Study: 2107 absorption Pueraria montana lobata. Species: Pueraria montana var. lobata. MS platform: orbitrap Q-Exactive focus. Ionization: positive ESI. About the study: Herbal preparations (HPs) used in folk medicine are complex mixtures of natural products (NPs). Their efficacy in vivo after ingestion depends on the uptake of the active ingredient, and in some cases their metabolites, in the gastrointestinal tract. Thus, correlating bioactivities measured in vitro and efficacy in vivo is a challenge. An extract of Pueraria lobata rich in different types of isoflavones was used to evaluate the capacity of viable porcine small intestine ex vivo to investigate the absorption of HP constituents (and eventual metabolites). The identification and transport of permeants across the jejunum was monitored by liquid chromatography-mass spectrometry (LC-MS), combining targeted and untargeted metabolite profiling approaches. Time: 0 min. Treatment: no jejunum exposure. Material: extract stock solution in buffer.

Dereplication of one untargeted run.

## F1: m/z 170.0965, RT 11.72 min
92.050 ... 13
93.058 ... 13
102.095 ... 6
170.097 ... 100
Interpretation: Ion formula C12H12N+; adduct and structure open. Estimated probability 1.00.
Peak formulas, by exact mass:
- 92.050 C6H6N+ (loss of C6H6)
- 93.058 C6H7N+•
- 170.097 C12H12N+ precursor

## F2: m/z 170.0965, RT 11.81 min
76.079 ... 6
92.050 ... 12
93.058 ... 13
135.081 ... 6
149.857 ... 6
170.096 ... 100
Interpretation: Ion formula C12H12N+; adduct and structure open. Likely class: Benzene and substituted derivatives. Estimated probability 1.00.
Peak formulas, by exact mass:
- 92.050 C6H6N+ (loss of C6H6)
- 93.058 C6H7N+•
- 170.096 C12H12N+ precursor

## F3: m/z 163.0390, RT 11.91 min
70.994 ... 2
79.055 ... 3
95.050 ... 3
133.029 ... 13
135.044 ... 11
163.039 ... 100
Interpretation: C9H7O3+; most likely C9H6O3 as [M+H]+. No structure assigned. Estimated probability 0.93.
Chance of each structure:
- 4-Methylphthalic anhydride, Cc1ccc2c(c1)C(=O)OC2=O as [M+H]+ (46%)
- 6-methyl-1-benzofuran-2,3-dione, Cc1ccc2c(c1)OC(=O)C2=O as [M+H]+ (9%)
- 3-hydroxy-4-methoxy-3H-2-benzofuran-1-one, COc1cccc2c1C(O)OC2=O as [M+H-H2O]+ (4%)
- not listed (41%)
Peak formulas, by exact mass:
- 79.055 C6H7+ (loss of C3O3)
- 133.029 C8H5O2+ (loss of CH2O)
- 135.044 C8H7O2+ (loss of CO)
- 163.039 C9H7O3+ precursor

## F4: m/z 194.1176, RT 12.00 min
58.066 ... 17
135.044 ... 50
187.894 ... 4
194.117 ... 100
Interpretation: C11H16NO2+; most likely C11H15NO2 as [M+H]+. No structure assigned. Estimated probability 0.95.
Chance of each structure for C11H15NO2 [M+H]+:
- 1,3-Benzodioxolylbutanamine, CCC(N)Cc1ccc2c(c1)OCO2 (15%)
- 3-[[ethyl(methyl)amino]methyl]benzoic acid, CCN(C)Cc1cccc(C(=O)O)c1 (4%)
- not listed (81%)
Peak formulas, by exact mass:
- 58.066 C3H8N+
- 135.044 C8H7O2+ (loss of C3H9N)
- 194.117 C11H16NO2+ precursor

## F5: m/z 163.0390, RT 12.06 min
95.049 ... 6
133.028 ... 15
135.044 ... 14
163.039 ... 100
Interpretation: C9H7O3+; most likely C9H6O3 as [M+H]+. No structure assigned. Estimated probability 0.91.
Chance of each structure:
- 3-hydroxy-4-methoxy-3H-2-benzofuran-1-one, COc1cccc2c1C(O)OC2=O as [M+H-H2O]+ (15%)
- 1-benzofuran-3-yl formate, O=COc1coc2ccccc12 as [M+H]+ (7%)
- 6H-indene-1,3,5-trione, O=C1C=C2C(=O)CC(=O)C2=CC1 as [M+H]+ (5%)
- not listed (73%)
Peak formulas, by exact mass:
- 133.028 C8H5O2+ (loss of CH2O)
- 135.044 C8H7O2+ (loss of CO)
- 163.039 C9H7O3+ precursor

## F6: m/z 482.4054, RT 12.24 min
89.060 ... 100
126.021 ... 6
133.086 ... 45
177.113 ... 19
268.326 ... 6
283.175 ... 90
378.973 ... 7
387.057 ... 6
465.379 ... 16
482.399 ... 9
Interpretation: C25H56NO7+; most likely C25H52O7 as [M+NH4]+. No structure assigned. Estimated probability 0.92.
Chance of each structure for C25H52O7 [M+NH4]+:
- CCCCCCCCCCCCCOCCOCCOCCOCCOCCOCCO (28%)
- CCCCCCCCCCCC(C)OCCOCCOCCOCCOCCOCCO (in silico) (6%)
- not listed (66%)
Peak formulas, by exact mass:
- 283.175 C12H27O7+
- 465.379 C25H53O7+ (loss of NH3)

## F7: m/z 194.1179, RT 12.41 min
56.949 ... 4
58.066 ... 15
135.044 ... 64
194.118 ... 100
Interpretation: Ion formula C11H16NO2+; adduct and structure open. Estimated probability 0.93.
Peak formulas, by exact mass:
- 135.044 C8H7O2+ (loss of C3H9N)
- 194.118 C11H16NO2+ precursor

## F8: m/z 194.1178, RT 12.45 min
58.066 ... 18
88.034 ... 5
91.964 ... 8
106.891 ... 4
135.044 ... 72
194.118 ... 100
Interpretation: C11H16NO2+; most likely C11H15NO2 as [M+H]+. No structure assigned. Estimated probability 0.92.
Chance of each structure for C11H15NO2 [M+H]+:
- 1,3-Benzodioxolylbutanamine, CCC(N)Cc1ccc2c(c1)OCO2 (15%)
- not listed (85%)
Peak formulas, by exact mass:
- 58.066 C3H8N+
- 135.044 C8H7O2+ (loss of C3H9N)
- 194.118 C11H16NO2+ precursor

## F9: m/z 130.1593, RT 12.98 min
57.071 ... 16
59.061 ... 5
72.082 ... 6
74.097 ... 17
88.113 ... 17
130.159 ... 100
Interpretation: Ion formula C8H20N+; adduct and structure open. Likely class: Organonitrogen compounds. Estimated probability 0.98.
Peak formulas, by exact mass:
- 57.071 C4H9+ (loss of C4H11N)
- 72.082 C4H10N+ (loss of C4H10)
- 74.097 C4H12N+ (loss of C4H8)
- 88.113 C5H14N+ (loss of C3H6)
- 130.159 C8H20N+ precursor

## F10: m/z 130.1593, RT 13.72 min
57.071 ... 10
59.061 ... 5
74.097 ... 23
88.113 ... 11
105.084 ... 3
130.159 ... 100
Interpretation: Ion formula C8H20N+; adduct and structure open. Likely class: Organonitrogen compounds. Estimated probability 1.00.
Peak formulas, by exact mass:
- 57.071 C4H9+ (loss of C4H11N)
- 74.097 C4H12N+ (loss of C4H8)
- 88.113 C5H14N+ (loss of C3H6)
- 130.159 C8H20N+ precursor

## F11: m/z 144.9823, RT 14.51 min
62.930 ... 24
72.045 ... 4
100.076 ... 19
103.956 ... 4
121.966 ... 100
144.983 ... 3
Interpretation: No confident match or formula.

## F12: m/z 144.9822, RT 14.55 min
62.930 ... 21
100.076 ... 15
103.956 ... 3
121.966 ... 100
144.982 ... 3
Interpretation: Unassigned.
